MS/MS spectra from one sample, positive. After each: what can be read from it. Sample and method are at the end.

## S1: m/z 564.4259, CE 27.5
{"ions": {"55.055": [1550, "C4H7+"], "57.071": [1190, "C4H9+"], "67.055": [4460, "C5H7+"], "79.055": [1949, "C6H7+"], "81.070": [3621, "C6H9+"], "91.055": [1899, "C7H7+"], "93.070": [2430, "C7H9+"], "95.086": [1500, "C7H11+"], "105.071": [1160, "C8H9+"], "107.086": [1470, "C8H11+"], "119.086": [1600, "C9H11+"], "121.101": [2450, "C9H13+"], "149.132": [1390, "C11H17+"], "175.112": [3730, "C12H15O+"], "177.127": [10000, "C12H17O+"], "207.138": [1580, "C13H19O2+"], "219.139": [5781, "C14H19O2+"], "241.123": [1730, "C16H17O2+"], "269.174": 2720, "271.095": 1140, "327.196": 3201, "335.257": [4221, "C21H35O3+"], "406.967": 1060, "430.206": 1190, "529.387": 4690}}
ID: Ion C33H58NO6+, likely [M+NH4]+ of C33H54O6; structure open.

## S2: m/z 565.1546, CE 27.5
{"ions": {"121.028": [5049, "C7H5O2+"], "189.018": 1020, "203.033": [1890, "C11H7O4+"], "294.053": [1770, "C17H10O5+•"], "295.060": [9902, "C17H11O5+"], "307.060": [6021, "C18H11O5+"], "308.067": [2061, "C18H12O5+•"], "309.075": [2849, "C18H13O5+"], "321.075": [5371, "C19H13O5+"], "322.083": [1040, "C19H14O5+•"], "325.070": [7402, "C18H13O6+"], "333.075": 3230, "335.091": [2881, "C20H15O5+"], "337.070": [5879, "C19H13O6+"], "345.075": 1520, "347.091": 1240, "349.070": 5620, "351.086": [3320, "C20H15O6+"], "361.070": 3169, "363.085": 3770, "367.082": 1050, "373.070": 2050, "375.086": 1030, "379.081": 6650, "391.080": 6030, "403.080": [1400, "C23H15O7+"], "409.091": 7822, "427.102": [10000, "C22H19O9+"], "433.092": [1520, "C24H17O8+"], "457.112": 1379, "481.111": 3540, "493.115": [1960, "C26H21O10+ loss of H8O4"], "499.123": [2360, "C25H23O11+ loss of CH6O3"], "511.122": 6089, "529.133": [3201, "C26H25O12+ loss of 2 H2O"], "547.144": [1050, "C26H27O13+ loss of H2O"]}}
ID: [M+H]+ of Isoschaftoside (C26H28O14); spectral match. O=c1cc(-c2ccc(O)cc2)oc2c(C3OC(CO)C(O)C(O)C3O)c(O)c(C3OCC(O)C(O)C3O)c(O)c12 Could also be Schaftoside (O=c1cc(-c2ccc(O)cc2)oc2c(C3OCC(O)C(O)C3O)c(O)c(C3OC(CO)C(O)C(O)C3O)c(O)c12). (Phenylpropanoids and polyketides > Flavonoids).

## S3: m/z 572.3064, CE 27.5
{"ions": {"55.019": [870, "C3H3O+"], "69.034": [1070, "C4H5O+"], "69.071": [1010, "C5H9+"], "72.045": [2469, "C3H6NO+"], "73.029": [1541, "C3H5O2+"], "81.034": [1790, "C5H5O+"], "85.029": [1060, "C4H5O2+"], "90.055": [4141, "C3H8NO2+"], "91.055": [920, "C7H7+"], "95.050": [1110, "C6H7O+"], "97.029": [1220, "C5H5O2+"], "98.024": [2030, "C4H4NO2+"], "105.070": [970, "C8H9+"], "107.086": [1460, "C8H11+"], "109.029": [2460, "C6H5O2+"], "116.034": [2111, "C4H6NO3+"], "121.101": [1010, "C9H13+"], "124.076": [2400, "C7H10NO+"], "127.039": [2000, "C6H7O3+"], "133.101": [9141, "C10H13+"], "135.080": [1320, "C9H11O+"], "137.096": [6421, "C9H13O+"], "142.086": [1990, "C7H12NO2+"], "184.097": [3730, "C9H14NO3+"], "191.143": [1120, "C13H19O+"], "202.107": [10000, "C9H16NO4+"], "220.118": [2681, "C9H18NO5+"], "230.103": [1130, "C10H16NO5+"], "234.097": [2070, "C9H16NO6+"], "262.128": [1960, "C11H20NO6+"], "310.127": 950, "328.139": [8032, "C15H22NO7+"], "346.149": [2510, "C15H24NO8+"], "364.160": [8389, "C15H26NO9+"], "442.243": [1880, "C22H36NO8+"], "554.297": [1440, "C28H44NO10+ loss of H2O"]}}
ID: Ion formula C28H46NO11+; adduct and structure open.

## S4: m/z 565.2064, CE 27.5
{"ions": {"65.039": [650, "C5H5+"], "79.055": [630, "C6H7+"], "91.055": [2480, "C7H7+"], "93.070": [650, "C7H9+"], "95.050": [1331, "C6H7O+"], "103.055": [1780, "C8H7+"], "105.070": [640, "C8H9+"], "107.049": [1240, "C7H7O+"], "115.054": [970, "C9H7+"], "119.050": [550, "C8H7O+"], "121.065": [830, "C8H9O+"], "123.044": [980, "C7H7O2+"], "131.049": [950, "C9H7O+"], "133.028": [3540, "C8H5O2+"], "133.065": [590, "C9H9O+"], "135.044": [580, "C8H7O2+"], "137.060": [1820, "C8H9O2+"], "145.065": [680, "C10H9O+"], "149.060": [850, "C9H9O2+"], "151.039": [770, "C8H7O3+"], "151.075": [1281, "C9H11O2+"], "153.055": [510, "C8H9O3+"], "161.060": [850, "C10H9O2+"], "163.075": [510, "C10H11O2+"], "165.055": [1130, "C9H9O3+"], "167.070": [10000, "C9H11O3+"], "173.059": [660, "C11H9O2+"], "175.076": [560, "C11H11O2+"], "181.049": [2480, "C9H9O4+"], "191.070": [2871, "C11H11O3+"], "203.070": [730, "C12H11O3+"], "241.085": [520, "C15H13O3+"], "255.101": [700, "C16H15O3+"], "329.101": [1650, "C18H17O6+"], "535.196": [610, "C30H31O9+ loss of CH2O"], "565.205": [1899, "C31H33O10+ precursor"]}}
ID: Ion formula C31H33O10+; adduct and structure open.

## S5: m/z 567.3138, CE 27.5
{"ions": {"57.034": [80, "C3H5O+"], "59.050": [50, "C3H7O+"], "67.055": [130, "C5H7+"], "71.050": [50, "C4H7O+"], "79.055": [130, "C6H7+"], "81.034": [140, "C5H5O+"], "81.071": [190, "C6H9+"], "83.050": [70, "C5H7O+"], "83.086": [70, "C6H11+"], "85.029": [110, "C4H5O2+"], "91.055": [170, "C7H7+"], "93.070": [90, "C7H9+"], "95.050": [120, "C6H7O+"], "95.086": [100, "C7H11+"], "105.070": [110, "C8H9+"], "107.086": [50, "C8H11+"], "119.086": [90, "C9H11+"], "121.102": [70, "C9H13+"], "131.086": [70, "C10H11+"], "133.102": [70, "C10H13+"], "147.117": [70, "C11H15+"], "149.096": [80, "C10H13O+"], "157.101": [80, "C12H13+"], "175.113": [70, "C12H15O+"], "251.126": [180, "C12H20NaO4+"], "283.151": [1140, "C13H24NaO5+"], "307.151": [150, "C15H24NaO5+"], "339.178": [570, "C16H28NaO6+"], "567.314": [10000, "C28H48NaO10+ precursor"]}}
ID: Ion C28H48NaO10+, likely [M+Na]+ of C28H48O10; structure open.

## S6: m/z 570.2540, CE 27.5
{"ions": {"55.055": [740, "C4H7+"], "67.055": [2040, "C5H7+"], "69.034": [1170, "C4H5O+"], "69.071": [1290, "C5H9+"], "71.050": [640, "C4H7O+"], "79.055": [1010, "C6H7+"], "81.034": [3169, "C5H5O+"], "81.071": [6919, "C6H9+"], "83.050": [790, "C5H7O+"], "83.086": [800, "C6H11+"], "91.055": [2090, "C7H7+"], "93.070": [1470, "C7H9+"], "95.086": [1240, "C7H11+"], "97.029": [1080, "C5H5O2+"], "97.065": [670, "C6H9O+"], "103.055": [850, "C8H7+"], "105.070": [3740, "C8H9+"], "107.086": [1490, "C8H11+"], "109.029": [1990, "C6H5O2+"], "109.065": [660, "C7H9O+"], "119.086": [3149, "C9H11+"], "121.101": [2661, "C9H13+"], "123.117": [3411, "C9H15+"], "127.039": [2849, "C6H7O3+"], "131.049": [2500, "C9H7O+"], "147.117": [10000, "C11H15+"], "163.075": [1170, "C10H11O2+"], "165.128": [5649, "C11H17O+"], "183.138": [1420, "C11H19O2+"], "193.122": [1310, "C12H17O2+"], "211.133": [940, "C12H19O3+"], "229.143": [7192, "C12H21O4+"], "319.153": [820, "C18H23O5+"], "337.164": [3660, "C18H25O6+"], "355.175": [3279, "C18H27O7+"], "373.186": [790, "C18H29O8+"]}}
ID: Ion C27H40NO12+, likely [M+NH4]+ of C27H36O12; structure open.

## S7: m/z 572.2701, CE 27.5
{"ions": {"105.070": [820, "C8H9+"], "133.065": [880, "C9H9O+"], "151.075": [780, "C9H11O2+"], "161.060": [780, "C10H9O2+"], "162.067": 220, "164.071": 210, "167.070": [1030, "C9H11O3+"], "177.091": [10000, "C11H13O2+"], "178.094": 210, "193.086": [5542, "C11H13O3+"], "195.101": [540, "C11H15O3+"], "221.117": [2480, "C13H17O3+"]}}
ID: Ion C27H42NO12+, likely [M+NH4]+ of C27H38O12; structure open.

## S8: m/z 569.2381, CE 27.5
{"ions": {"79.055": [1930, "C6H7+"], "91.055": [1780, "C7H7+"], "95.050": [2180, "C6H7O+"], "105.070": [2959, "C8H9+"], "107.049": [990, "C7H7O+"], "111.045": 910, "118.960": 1000, "125.060": [1110, "C7H9O2+"], "133.065": [3010, "C9H9O+"], "137.060": [8159, "C8H9O2+"], "145.065": [1460, "C10H9O+"], "147.044": [1070, "C9H7O2+"], "149.059": [2230, "C9H9O2+"], "151.039": [3049, "C8H7O3+"], "151.075": [3320, "C9H11O2+"], "153.054": [3240, "C8H9O3+"], "161.060": [1490, "C10H9O2+"], "165.070": [1410, "C13H9+"], "167.070": [7031, "C9H11O3+"], "177.055": [1851, "C10H9O3+"], "177.091": [1170, "C11H13O2+"], "179.070": [1281, "C10H11O3+"], "193.086": [3889, "C11H13O3+"], "211.096": [1689, "C11H15O4+"], "283.095": 1331, "299.128": [1080, "C18H19O4+"], "327.122": 3220, "359.149": [10000, "C20H23O6+"], "371.151": [1210, "C21H23O6+"], "539.227": [2050, "C30H35O9+ loss of CH2O"], "569.243": [4189, "C31H37O10+ precursor"]}}
ID: Ion formula C31H37O10+; adduct and structure open.

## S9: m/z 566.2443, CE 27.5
{"ions": {"64.096": 290, "69.034": [480, "C4H5O+"], "91.055": [800, "C7H7+"], "93.070": 380, "99.044": 390, "105.070": [2440, "C8H9+"], "119.086": [3401, "C9H11+"], "133.101": [3850, "C10H13+"], "137.060": [510, "C8H9O2+"], "143.086": [630, "C11H11+"], "147.081": [1730, "C10H11O+"], "161.096": [4309, "C11H13O+"], "179.107": [570, "C11H15O2+"], "193.809": 310, "207.102": [10000, "C12H15O3+"], "233.042": 330, "234.087": 490, "235.089": 590, "369.154": [2090, "C18H25O8+"]}}
ID: Ion formula probably C24H40NO14+.

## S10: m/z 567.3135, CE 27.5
{"ions": {"67.055": [110, "C5H7+"], "79.055": [160, "C6H7+"], "81.034": [160, "C5H5O+"], "81.070": [180, "C6H9+"], "83.086": [130, "C6H11+"], "85.029": [100, "C4H5O2+"], "91.055": [150, "C7H7+"], "93.070": [110, "C7H9+"], "95.050": [110, "C6H7O+"], "95.086": [80, "C7H11+"], "105.070": [110, "C8H9+"], "107.086": [80, "C8H11+"], "111.081": [50, "C7H11O+"], "119.086": [60, "C9H11+"], "121.101": [90, "C9H13+"], "129.070": [70, "C10H9+"], "131.085": [60, "C10H11+"], "133.102": [70, "C10H13+"], "147.117": [60, "C11H15+"], "149.097": [70, "C10H13O+"], "157.102": [60, "C12H13+"], "180.055": 50, "193.124": [80, "C12H17O2+"], "251.126": [140, "C12H20NaO4+"], "265.142": [60, "C13H22NaO4+"], "267.160": [60, "C15H23O4+"], "283.151": [1070, "C13H24NaO5+"], "284.152": 70, "305.888": 50, "307.152": [140, "C15H24NaO5+"], "339.178": [460, "C16H28NaO6+"], "350.855": 50, "395.296": [50, "C27H39O2+"], "567.314": [10000, "C28H48NaO10+ precursor"]}}
ID: Ion C28H48NaO10+, likely [M+Na]+ of C28H48O10; structure open.

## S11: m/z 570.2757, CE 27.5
{"ions": {"55.019": [630, "C3H3O+"], "55.055": [890, "C4H7+"], "57.034": [880, "C3H5O+"], "67.055": [2240, "C5H7+"], "69.034": [2981, "C4H5O+"], "69.071": [1240, "C5H9+"], "79.055": [1120, "C6H7+"], "81.034": [2710, "C5H5O+"], "81.071": [6680, "C6H9+"], "83.050": [600, "C5H7O+"], "85.029": [3491, "C4H5O2+"], "91.055": [2159, "C7H7+"], "93.070": [1140, "C7H9+"], "95.086": [1420, "C7H11+"], "97.029": [1600, "C5H5O2+"], "97.065": [740, "C6H9O+"], "99.045": [760, "C5H7O2+"], "105.070": [3301, "C8H9+"], "107.086": [1550, "C8H11+"], "109.029": [1949, "C6H5O2+"], "119.086": [3110, "C9H11+"], "121.101": [2830, "C9H13+"], "123.081": [680, "C8H11O+"], "123.117": [3530, "C9H15+"], "127.039": [4419, "C6H7O3+"], "145.049": [720, "C6H9O4+"], "147.117": [9932, "C11H15+"], "165.127": [5151, "C11H17O+"], "183.138": [1260, "C11H19O2+"], "193.122": [1080, "C12H17O2+"], "211.133": [780, "C12H19O3+"], "229.143": [10000, "C12H21O4+"], "319.154": 1270, "337.164": 7129, "355.175": 5068, "373.186": [2820, "C18H29O8+"]}}
ID: Ion C24H44NO14+, likely [M+NH4]+ of C24H40O14; structure open.

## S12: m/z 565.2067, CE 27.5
{"ions": {"65.039": [530, "C5H5+"], "79.055": [640, "C6H7+"], "91.055": [2390, "C7H7+"], "93.070": [580, "C7H9+"], "95.050": [1230, "C6H7O+"], "103.055": [1600, "C8H7+"], "105.070": [690, "C8H9+"], "107.049": [1050, "C7H7O+"], "115.054": [930, "C9H7+"], "117.070": [650, "C9H9+"], "119.049": [530, "C8H7O+"], "121.065": [740, "C8H9O+"], "123.044": [1030, "C7H7O2+"], "131.049": [980, "C9H7O+"], "133.028": [3210, "C8H5O2+"], "133.065": [760, "C9H9O+"], "137.060": [1730, "C8H9O2+"], "145.065": [730, "C10H9O+"], "149.060": [1140, "C9H9O2+"], "151.039": [650, "C8H7O3+"], "151.075": [1160, "C9H11O2+"], "161.060": [890, "C10H9O2+"], "165.055": [990, "C9H9O3+"], "167.070": [10000, "C9H11O3+"], "173.060": [640, "C11H9O2+"], "175.075": [520, "C11H11O2+"], "181.050": [2209, "C9H9O4+"], "191.070": [2891, "C11H11O3+"], "235.096": [670, "C13H15O4+"], "241.085": [560, "C15H13O3+"], "255.102": [620, "C16H15O3+"], "287.127": [560, "C17H19O4+"], "329.102": [1770, "C18H17O6+"], "381.133": [530, "C22H21O6+"], "385.128": [710, "C21H21O7+"], "565.206": [2050, "C31H33O10+ precursor"]}}
ID: Ion formula C31H33O10+; adduct and structure open.

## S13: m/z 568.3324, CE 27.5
{"ions": {"55.055": [1350, "C4H7+"], "69.034": [3040, "C4H5O+"], "69.070": [1610, "C5H9+"], "69.987": 1360, "69.990": 1210, "71.050": [3091, "C4H7O+"], "79.055": [2220, "C6H7+"], "81.070": [10000, "C6H9+"], "85.029": [2571, "C4H5O2+"], "87.045": [2220, "C4H7O2+"], "91.055": [1960, "C7H7+"], "93.070": [4009, "C7H9+"], "95.086": [3110, "C7H11+"], "97.029": [4009, "C5H5O2+"], "105.070": [4199, "C8H9+"], "107.086": [5669, "C8H11+"], "109.101": [3030, "C8H13+"], "115.039": [4231, "C5H7O3+"], "119.086": [8232, "C9H11+"], "121.101": [1510, "C9H13+"], "123.117": [2460, "C9H15+"], "127.112": [2949, "C8H15O+"], "133.050": [5659, "C5H9O4+"], "133.101": [3140, "C10H13+"], "135.117": [9771, "C10H15+"], "137.059": [1639, "C8H9O2+"], "143.107": [3020, "C8H15O2+"], "145.101": [800, "C11H13+"], "147.117": [3391, "C11H15+"], "153.018": [2500, "C7H5O4+"], "161.133": [2510, "C12H17+"], "175.076": [1460, "C11H11O2+"], "203.179": [7148, "C15H23+"], "219.101": [8599, "C13H15O3+"], "221.190": [8032, "C15H25O+"], "295.103": [990, "C11H19O9+"]}}
ID: Ion C26H50NO12+, likely [M+NH4]+ of C26H46O12; structure open.

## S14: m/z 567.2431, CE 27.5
{"ions": {"79.055": [940, "C6H7+"], "81.034": [2330, "C5H5O+"], "91.055": [860, "C7H7+"], "95.050": [890, "C6H7O+"], "100.112": 1650, "107.049": [2220, "C7H7O+"], "114.092": 880, "115.054": [1070, "C9H7+"], "117.070": [1220, "C9H9+"], "123.044": [870, "C7H7O2+"], "137.059": [1340, "C8H9O2+"], "145.065": [3069, "C10H9O+"], "156.057": 860, "159.081": [1170, "C11H11O+"], "161.059": [1030, "C10H9O2+"], "167.070": [10000, "C9H11O3+"], "173.059": [3049, "C11H9O2+"], "182.154": 1620, "187.075": [1400, "C12H11O2+"], "190.062": [1780, "C11H10O3+•"], "205.086": [3521, "C12H13O3+"], "217.085": [2280, "C13H13O3+"], "247.097": [3430, "C14H15O4+"], "269.080": [1020, "C16H13O4+"], "279.124": [1040, "C15H19O5+"], "291.122": [920, "C16H19O5+"], "315.085": 2030, "330.109": [1410, "C18H18O6+•"], "351.122": 1379, "371.148": [1030, "C21H23O6+"], "383.149": 1230, "404.146": [1600, "C21H24O8+•"], "457.186": [1010, "C25H29O8+"], "475.195": [960, "C25H31O9+ loss of C3H8O3"], "478.182": 1890, "567.242": [3511, "C28H39O12+ precursor"]}}
ID: Ion C28H39O12+, likely [M+H]+ of C28H38O12; structure open. Likely class: Furanoid lignans.
Candidates for C28H38O12 [M+H]+, with the chance of each: COc1cc(C2OCC3C(c4cc(OC)c(OC(CO)CO)c(OC)c4)OCC23)cc(OC)c1OC(CO)CO (in silico) (12%); not listed (88%)

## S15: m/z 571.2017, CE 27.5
{"ions": {"69.034": 280, "79.018": 320, "81.034": [460, "C5H5O+"], "85.029": [450, "C4H5O2+"], "97.029": 370, "105.070": [510, "C8H9+"], "109.029": [460, "C6H5O2+"], "125.023": 340, "127.039": [730, "C6H7O3+"], "133.065": [1270, "C9H9O+"], "137.060": [2280, "C8H9O2+"], "143.034": [490, "C6H7O4+"], "153.018": [10000, "C7H5O4+"], "165.091": [760, "C10H13O2+"], "171.029": [940, "C7H7O5+"], "183.102": [600, "C10H15O3+"], "227.055": [420, "C10H11O6+"], "257.138": [810, "C13H21O5+"], "297.060": 300, "315.071": [970, "C13H15O9+"]}}
ID: Ion C26H35O14+, likely [M+H]+ of C26H34O14; structure open.

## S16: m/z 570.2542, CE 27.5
{"ions": {"53.039": [630, "C4H5+"], "67.055": [2480, "C5H7+"], "69.034": [1060, "C4H5O+"], "69.071": [1130, "C5H9+"], "71.050": [620, "C4H7O+"], "79.055": [1490, "C6H7+"], "81.034": [2700, "C5H5O+"], "81.071": [6211, "C6H9+"], "83.086": [620, "C6H11+"], "85.029": [970, "C4H5O2+"], "91.055": [2340, "C7H7+"], "93.070": [1040, "C7H9+"], "95.086": [1500, "C7H11+"], "97.029": [860, "C5H5O2+"], "99.044": [720, "C5H7O2+"], "99.081": [580, "C6H11O+"], "105.070": [3669, "C8H9+"], "107.086": [1460, "C8H11+"], "109.029": [1560, "C6H5O2+"], "109.102": [750, "C8H13+"], "119.086": [3391, "C9H11+"], "121.101": [3220, "C9H13+"], "123.081": [780, "C8H11O+"], "123.117": [3430, "C9H15+"], "127.039": [2600, "C6H7O3+"], "131.049": [1240, "C9H7O+"], "133.101": [630, "C10H13+"], "147.117": [10000, "C11H15+"], "165.127": [5840, "C11H17O+"], "183.138": [1500, "C11H19O2+"], "193.123": [1300, "C12H17O2+"], "211.133": [1190, "C12H19O3+"], "229.143": [8481, "C12H21O4+"], "337.164": [5181, "C18H25O6+"], "355.175": [3870, "C18H27O7+"], "373.187": [1020, "C18H29O8+"]}}
ID: Ion C27H40NO12+, likely [M+NH4]+ of C27H36O12; structure open.

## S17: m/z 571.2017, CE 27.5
{"ions": {"69.034": 270, "79.018": 280, "81.034": [560, "C5H5O+"], "85.029": 370, "97.029": 390, "105.070": [540, "C8H9+"], "107.013": 250, "109.029": [450, "C6H5O2+"], "125.023": [410, "C6H5O3+"], "127.039": [740, "C6H7O3+"], "133.065": [1310, "C9H9O+"], "137.060": [2350, "C8H9O2+"], "143.034": [430, "C6H7O4+"], "153.018": [10000, "C7H5O4+"], "165.091": [840, "C10H13O2+"], "171.029": [980, "C7H7O5+"], "183.101": [680, "C10H15O3+"], "227.054": [500, "C10H11O6+"], "257.138": [950, "C13H21O5+"], "297.060": 360, "315.070": [1150, "C13H15O9+"]}}
ID: Ion C26H35O14+, likely [M+H]+ of C26H34O14; structure open.

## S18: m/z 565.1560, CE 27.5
{"ions": {"121.029": [4661, "C7H5O2+"], "294.052": [2099, "C17H10O5+•"], "295.060": [9013, "C17H11O5+"], "307.060": [5987, "C18H11O5+"], "308.068": [1852, "C18H12O5+•"], "309.076": [1574, "C18H13O5+"], "321.075": [4137, "C19H13O5+"], "325.070": [10000, "C18H13O6+"], "333.074": 1760, "337.070": [7163, "C19H13O6+"], "347.092": 1729, "349.071": 5154, "351.085": 3365, "355.068": 1852, "361.070": 2500, "363.086": 1420, "379.080": 9322, "391.081": 3365, "397.091": [5678, "C21H17O8+"], "403.079": 2191, "409.091": 3828, "415.101": [1852, "C21H19O9+"], "421.091": 2006, "427.102": [3734, "C22H19O9+"], "433.089": 1636, "439.101": 1605, "445.114": [2500, "C22H21O10+"], "451.102": [2871, "C24H19O9+"], "457.114": [3026, "C23H21O10+"], "469.112": [3704, "C24H21O10+ loss of C2H8O4"], "481.111": 3333, "493.113": [2315, "C26H21O10+ loss of H8O4"], "499.124": [2253, "C25H23O11+ loss of CH6O3"], "511.124": [4322, "C26H23O11+ loss of 3 H2O"], "529.134": [4137, "C26H25O12+ loss of 2 H2O"], "547.141": 1791}}
ID: [M+H]+ of C26H28O14: Isoschaftoside, O=c1cc(-c2ccc(O)cc2)oc2c(C3OC(CO)C(O)C(O)C3O)c(O)c(C3OCC(O)C(O)C3O)c(O)c12, or an isomer much like it. Likely class: Flavonoids.
Candidates for C26H28O14 [M+H]+, with the chance of each: Schaftoside, O=c1cc(-c2ccc(O)cc2)oc2c(C3OCC(O)C(O)C3O)c(O)c(C3OC(CO)C(O)C(O)C3O)c(O)c12 (30%); Isoschaftoside, O=c1cc(-c2ccc(O)cc2)oc2c(C3OC(CO)C(O)C(O)C3O)c(O)c(C3OCC(O)C(O)C3O)c(O)c12 (29%); Apigenin 6-C-glucoside 8-C-arabinoside, O=c1cc(-c2ccc(O)cc2)oc2c(C3OC(CO)C(O)C3O)c(O)c(C3OC(CO)C(O)C(O)C3O)c(O)c12 (6%); O=c1cc(-c2ccc(O)cc2)oc2c(C3OC(CO)C(O)C(O)C3O)c(O)c(C3OC(CO)C(O)C3O)c(O)c12 (4%); not listed (31%)

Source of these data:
Organism listed for the study: Stachyurus yunnanensis
Instrument: Q Exactive
Title: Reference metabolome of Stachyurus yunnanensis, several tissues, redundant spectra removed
